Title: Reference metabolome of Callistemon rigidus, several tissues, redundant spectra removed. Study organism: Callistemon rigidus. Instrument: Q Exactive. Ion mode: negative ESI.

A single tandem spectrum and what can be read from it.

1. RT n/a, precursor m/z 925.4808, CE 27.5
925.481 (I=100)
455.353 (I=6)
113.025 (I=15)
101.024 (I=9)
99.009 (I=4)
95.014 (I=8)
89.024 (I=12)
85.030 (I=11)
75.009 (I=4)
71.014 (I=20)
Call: The ion is C47H73O18-.
Fragment ions: m/z 925.481 C47H73O18- (precursor) | m/z 455.353 C30H47O3- | m/z 113.025 C5H5O3- | m/z 101.024 C4H5O3- | m/z 99.009 C4H3O3- | m/z 95.014 C5H3O2- | m/z 89.024 C3H5O3- | m/z 85.030 C4H5O2- | m/z 75.009 C2H3O3- | m/z 71.014 C3H3O2-
